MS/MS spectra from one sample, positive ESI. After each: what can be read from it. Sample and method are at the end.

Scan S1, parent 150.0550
MAJOR (20-100%): [122.060 [C7H8NO+ (loss of CO)]	150.055 [C8H8NO2+ precursor]]
MINOR (0-20%): [94.066 [C6H8N+ (loss of C2O2)]]
ID: Composition C8H8NO2+; not identified further.

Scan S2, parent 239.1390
MAJOR (20-100%): [151.039 [C8H7O3+ (loss of C4H12N2)]	222.113 [C12H16NO3+ (loss of NH3)]	239.139 [C12H19N2O3+ precursor]]
MINOR (0-20%): [72.082 [C4H10N+ (loss of C8H9NO3)]	89.108 [C4H13N2+ (loss of C8H6O3)]]
ID: Ion C12H19N2O3+, likely [M+H]+ of C12H18N2O3; structure open.
Possible structures for C12H18N2O3 [M+H]+ (probability): COc1cc(C(=O)NCCCCN)ccc1O (in silico), p=0.21 | not listed, p=0.79

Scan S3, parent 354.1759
MAJOR (20-100%): [113.060 [C6H9O2+]	131.070 [C6H11O3+]]
MINOR (0-20%): [101.024 [C4H5O3+]	139.075	157.086 [C8H13O3+ (loss of C6H15NO6)]	175.097 [C8H15O4+ (loss of C6H13NO5)]]
ID: Ion C14H28NO9+, likely [M+NH4]+ of C14H24O9; structure open.

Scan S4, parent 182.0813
MAJOR (20-100%): [119.049 [C8H7O+ (loss of CH5NO2)]	123.044 [C7H7O2+ (loss of C2H5NO)]	136.076 [C8H10NO+ (loss of CH2O2)]	147.044 [C9H7O2+ (loss of H2O + NH3)]	165.055 [C9H9O3+ (loss of NH3)]]
MINOR (0-20%): [91.055 [C7H7+ (loss of C2H5NO3)]	182.082 [C9H12NO3+ precursor]]
ID: [M+H]+ of Tyrosine (C9H11NO3); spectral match. NC(Cc1ccc(O)cc1)C(=O)O. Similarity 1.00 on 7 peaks.

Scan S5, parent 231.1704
MAJOR (20-100%): [72.082 [C4H10N+ (loss of C7H13NO3)]]
MINOR (0-20%): [55.055 [C4H7+ (loss of C7H16N2O3)]	86.097	132.102	231.171 [C11H23N2O3+ precursor]]
ID: Ion C11H23N2O3+, likely [M+H]+ of C11H22N2O3; structure open.
Possible structures for C11H22N2O3 [M+H]+ (probability): Valylleucine, CC(C)CC(NC(=O)C(N)C(C)C)C(=O)O, p=0.08 | ValylIsoleucine, CCC(C)C(NC(=O)C(N)C(C)C)C(=O)O, p=0.05 | not listed, p=0.87

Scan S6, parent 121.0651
MAJOR (20-100%): [91.055 [C7H7+ (loss of CH2O)]	93.070 [C7H9+ (loss of CO)]	95.050 [C6H7O+ (loss of C2H2)]	103.055 [C8H7+ (loss of H2O)]	121.065 [C8H9O+ precursor]]
MINOR (0-20%): [53.040 [C4H5+ (loss of C4H4O)]	77.039 [C6H5+ (loss of C2H4O)]	105.045]
ID: Composition C8H9O+; not identified further.

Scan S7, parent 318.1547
MAJOR (20-100%): [85.029 [C4H5O2+]	97.029 [C5H5O2+]	121.065 [C8H9O+ (loss of C6H15NO6)]	127.039 [C6H7O3+ (loss of C8H17NO4)]	145.050 [C6H9O4+ (loss of C8H15NO3)]	187.076 [C12H11O2+ (loss of C2H13NO5)]	205.086 [C12H13O3+ (loss of C2H11NO4)]]
MINOR (0-20%): [57.034	69.034 [C4H5O+]	109.029 [C6H5O2+]	163.060	229.087 [C14H13O3+ (loss of H11NO4)]	247.097	265.106	318.156 [C14H24NO7+ precursor]]
ID: C14H20O7, seen as [M+NH4]+. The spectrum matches Salidroside, OCC1OC(OCCc2ccc(O)cc2)C(O)C(O)C1O (MSI level 2). Could also be 2-[4-(2-hydroxyethyl)phenoxy]-6-(hydroxymethyl)oxane-3,4,5-triol (OCCc1ccc(OC2OC(CO)C(O)C(O)C2O)cc1). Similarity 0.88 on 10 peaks.

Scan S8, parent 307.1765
MAJOR (20-100%): [114.103 [C5H12N3+ (loss of C10H11NO3)]	145.028 [C9H5O2+ (loss of C6H18N4O)]	177.055 [C10H9O3+ feruloyl acylium]	307.176 [C15H23N4O3+ precursor]]
MINOR (0-20%): [72.082 [C4H10N+]	115.087	131.129 [C5H15N4+ (loss of C10H8O3)]	247.143	248.128	290.150]
ID: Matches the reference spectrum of Feruloyl agmatine. Formula C15H22N4O3, ion [M+H]+, structure COc1cc(C=CC(=O)NCCCCN=C(N)N)ccc1O. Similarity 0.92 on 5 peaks.

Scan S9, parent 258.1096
MAJOR (20-100%): [104.108 [C5H14NO+ (loss of C3H7O5P)]]
MINOR (0-20%): [85.029	86.097 [C5H12N+ (loss of C3H9O6P)]	125.000 [C2H6O4P+ (loss of C6H15NO2)]	184.074 [C5H15NO4P+ (loss of C3H6O2)]	258.110 [C8H21NO6P+ precursor]]
ID: Glycero-3-phosphocholine, C8H21NO6P, [M]+, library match (level 2). SMILES C[N+](C)(C)CCOP(=O)(O)OCC(O)CO. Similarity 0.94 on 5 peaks.

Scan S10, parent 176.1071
MAJOR (20-100%): [105.034 [C7H5O+ (loss of C4H9N)]	176.107 [C11H14NO+ precursor]]
MINOR (0-20%): [122.060	134.060 [C8H8NO+ (loss of C3H6)]]
ID: Composition C11H14NO+; not identified further.

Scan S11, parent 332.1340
MAJOR (20-100%): [85.029 [C4H5O2+]	97.029 [C5H5O2+]	107.049 [C7H7O+]	127.039 [C6H7O3+]	145.050 [C6H9O4+ (loss of C8H13NO4)]	180.086 [C6H14NO5+ (loss of C8H8O3)]	332.133 [C14H22NO8+ precursor]]
MINOR (0-20%): [54.041	61.942	72.048	74.100	91.092	219.065	307.860]
ID: Composition C14H22NO8+; not identified further. Likely class: Organooxygen compounds.

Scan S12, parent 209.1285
MAJOR (20-100%): [72.082 [C4H10N+ (loss of C7H7NO2)]	121.029 [C7H5O2+ (loss of C4H12N2)]	192.102 [C11H14NO2+ (loss of NH3)]	209.129 [C11H17N2O2+ precursor]]
MINOR (0-20%): [89.108 [C4H13N2+ (loss of C7H4O2)]]
ID: Composition C11H17N2O2+; not identified further.

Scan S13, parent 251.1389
MAJOR (20-100%): [72.082 [C4H10N+ (loss of C9H9NO3)]	89.108 [C4H13N2+ (loss of C9H6O3)]	163.039 [C9H7O3+ caffeoyl acylium]	251.139 [C13H19N2O3+ precursor]]
MINOR (0-20%): [115.087	135.044	145.029	234.113 [C13H16NO3+ (loss of NH3)]]
ID: C13H18N2O3, seen as [M+H]+; assigned to Caffeoyl putrescin, NCCCCNC(=O)C=Cc1ccc(O)c(O)c1.
Possible structures for C13H18N2O3 [M+H]+ (probability): Caffeoyl putrescin, NCCCCNC(=O)C=Cc1ccc(O)c(O)c1, p=0.99 | not listed, p=0.01

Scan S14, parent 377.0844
MAJOR (20-100%): [377.085 [C16H18NaO9+ precursor]]
MINOR (0-20%): [114.969	163.039 [C9H7O3+ caffeoyl acylium]	179.031 [C7H8NaO4+ (loss of C9H10O5)]	185.021 [C9H6NaO3+ (loss of C7H12O6)]	197.042 [C7H10NaO5+ (loss of C9H8O4)]	215.053 [C7H12NaO6+ (loss of C9H6O3)]	331.079	359.074]
ID: [M+Na]+, C16H18O9, O=C(C=Cc1ccc(O)c(O)c1)OC1CC(O)(C(=O)O)CC(O)C1O, Chlorogenic Acid [level 2] A positional isomer or stereoisomer could give the same spectrum. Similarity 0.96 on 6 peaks.

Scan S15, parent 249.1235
MAJOR (20-100%): [72.082 [C4H10N+ (loss of C9H7NO3)]	133.029 [C8H5O2+ (loss of C5H12N2O)]	134.060 [C8H8NO+ (loss of C5H9NO2)]	204.102 [C12H14NO2+ (loss of CH3NO)]	221.129 [C12H17N2O2+ (loss of CO)]	249.124 [C13H17N2O3+ precursor]]
MINOR (0-20%): [70.066 [C4H8N+ (loss of C9H9NO3)]	127.087	162.055 [C9H8NO2+ (loss of C4H9NO)]	178.050 [C9H8NO3+ (loss of C4H9N)]	232.097 [C13H14NO3+ (loss of NH3)]]
ID: Composition C13H17N2O3+; not identified further.
Possible structures for C13H16N2O3 [M+H]+ (probability): NCCCCNC(=O)C=CC1=CC(=O)C(=O)C=C1 (in silico), p=0.17 | not listed, p=0.83

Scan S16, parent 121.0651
MAJOR (20-100%): [91.055 [C7H7+ (loss of CH2O)]	93.070 [C7H9+ (loss of CO)]	95.050 [C6H7O+ (loss of C2H2)]	103.055 [C8H7+ (loss of H2O)]	121.065 [C8H9O+ precursor]]
MINOR (0-20%): [53.039 [C4H5+ (loss of C4H4O)]	77.039]
ID: Composition C8H9O+; not identified further.

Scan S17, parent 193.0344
MAJOR (20-100%): [129.019 [C5H5O4+ (loss of CH2O2 + H2O)]	139.003	157.013 [C6H5O5+ (loss of 2 H2O)]]
MINOR (0-20%): [68.998 [C3HO2+ (loss of C3H8O5)]	87.008 [C3H3O3+ (loss of C3H6O4)]	111.008 [C5H3O3+ (loss of CH6O4)]	111.045]
ID: C6H8O7, seen as [M+H]+. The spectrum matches Citric acid, O=C(O)CC(O)(CC(=O)O)C(=O)O (MSI level 2).

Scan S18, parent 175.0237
MAJOR (20-100%): [68.998 [C3HO2+ (loss of C3H6O4)]	111.008 [C5H3O3+ (loss of CH2O2 + H2O)]	129.019 [C5H5O4+ (loss of CH2O2)]	139.003	157.013 [C6H5O5+ (loss of H2O)]]
MINOR (0-20%): [60.056	61.029	70.066	87.009 [C3H3O3+ (loss of C3H4O3)]	115.003 [C4H3O4+ (loss of C2H4O2)]	116.071]
ID: Composition C6H7O6+; not identified further. Possibly formed in the source.

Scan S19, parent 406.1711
MAJOR (20-100%): [123.044 [C7H7O2+]	149.060 [C9H9O2+]	163.076 [C10H11O2+]	191.070 [C11H11O3+]	209.081 [C11H13O4+ (loss of C6H15NO6)]	227.091 [C11H15O5+ (loss of C6H13NO5)]]
MINOR (0-20%): [51.936	66.886	68.955]
ID: Ion C17H28NO10+, likely [M+NH4]+ of C17H24O10; structure open.

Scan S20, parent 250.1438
MAJOR (20-100%): [206.118 [C12H16NO2+ (loss of C2H4O)]	250.144 [C14H20NO3+ precursor]]
MINOR (0-20%): [177.078]
ID: Composition C14H20NO3+; not identified further.

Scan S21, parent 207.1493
MAJOR (20-100%): [72.082 [C4H10N+ (loss of C8H9NO)]	190.123 [C12H16NO+ (loss of NH3)]	207.149 [C12H19N2O+ precursor]]
MINOR (0-20%): [91.055 [C7H7+ (loss of C5H12N2O)]	120.081 [C8H10N+ (loss of C4H9NO)]	136.076]
ID: Ion C12H19N2O+, likely [M+H]+ of C12H18N2O; structure open.
Possible structures for C12H18N2O [M+H]+ (probability): N-(4-aminobutyl)-2-phenylacetamide, NCCCCNC(=O)Cc1ccccc1 (in silico), p=0.22 | not listed, p=0.78

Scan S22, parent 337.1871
MAJOR (20-100%): [114.103 [C5H12N3+]	145.028 [C9H5O2+ (loss of C7H20N4O2)]	177.055 [C10H9O3+ (loss of C6H16N4O)]	307.176 [C15H23N4O3+ (loss of CH2O)]	319.176 [C16H23N4O3+ (loss of H2O)]	337.186 [C16H25N4O4+ precursor]]
MINOR (0-20%): [115.087 [C5H11N2O+]	131.129 [C5H15N4+]	163.038	194.163	247.144 [C14H19N2O2+ (loss of C2H6N2O2)]	248.129	274.941	290.150 [C15H20N3O3+ (loss of CH5NO)]	290.776	310.189	323.371]
ID: Ion C16H25N4O4+, likely [M+H]+ of C16H24N4O4; structure open.

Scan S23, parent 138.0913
MAJOR (20-100%): [94.066	110.060	121.065 [C8H9O+ (loss of NH3)]]
MINOR (0-20%): [92.050	93.071 [C7H9+ (loss of CH3NO)]	96.045]
ID: Composition C8H12NO+; not identified further. Another ion of the same compound would help confirm this.

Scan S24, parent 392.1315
MAJOR (20-100%): [392.132 [C14H27KNO9+ precursor]]
MINOR (0-20%): [74.100	136.130	149.023 [C8H5O3+]	150.027	284.113 [C13H18NO6+ (loss of CH9KO3)]]
ID: Composition C14H27KNO9+; not identified further. Another ion of the same compound would help confirm this.

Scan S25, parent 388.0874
MAJOR (20-100%): [123.044 [C7H7O2+]	133.029 [C8H5O2+]	179.034 [C9H7O4+]]
MINOR (0-20%): [101.024 [C4H5O3+]	105.034 [C7H5O+]	107.050 [C7H7O+]	131.067	135.044	151.039 [C8H7O3+]	161.023 [C9H5O3+]	243.286	270.260	335.044	353.050]
ID: Ion C15H18NO11+, likely [M+NH4]+ of C15H14O11; structure open.

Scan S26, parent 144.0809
MAJOR (20-100%): [144.081 [C10H10N+ precursor]]
MINOR (0-20%): [74.101	91.054 [C7H7+ (loss of C3H3N)]	103.055 [C8H7+ (loss of C2H3N)]	115.055 [C9H7+ (loss of CH3N)]	116.972	117.070 [C9H9+ (loss of HCN)]	128.050 [C9H6N+ (loss of CH4)]	134.060]
ID: Composition C10H10N+; not identified further.

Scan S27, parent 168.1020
MAJOR (20-100%): [151.076 [C9H11O2+ (loss of NH3)]]
MINOR (0-20%): [91.055 [C7H7+ (loss of C2H7NO2)]	95.050 [C6H7O+ (loss of C3H7NO)]	119.050 [C8H7O+ (loss of CH7NO)]]
ID: Composition C9H14NO2+; not identified further.

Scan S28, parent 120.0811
MAJOR (20-100%): [103.055 [C8H7+ (loss of NH3)]	120.081 [C8H10N+ precursor]]
MINOR (0-20%): [91.055 [C7H7+ (loss of CH3N)]	93.070 [C7H9+ (loss of HCN)]]
ID: Composition C8H10N+; not identified further. Possibly formed in the source.

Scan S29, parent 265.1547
MAJOR (20-100%): [145.028 [C9H5O2+ (loss of C5H16N2O)]	177.055 [C10H9O3+ feruloyl acylium]]
MINOR (0-20%): [72.082 [C4H10N+ (loss of C10H11NO3)]	89.108 [C4H13N2+ (loss of C10H8O3)]	248.128 [C14H18NO3+ (loss of NH3)]	265.155 [C14H21N2O3+ precursor]]
ID: Neutral formula C14H20N2O3 ([M+H]+); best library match Feruloylputrescine, SMILES COc1cc(C=CC(=O)NCCCCN)ccc1O. Stereochemistry is not determined. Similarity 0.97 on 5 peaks.
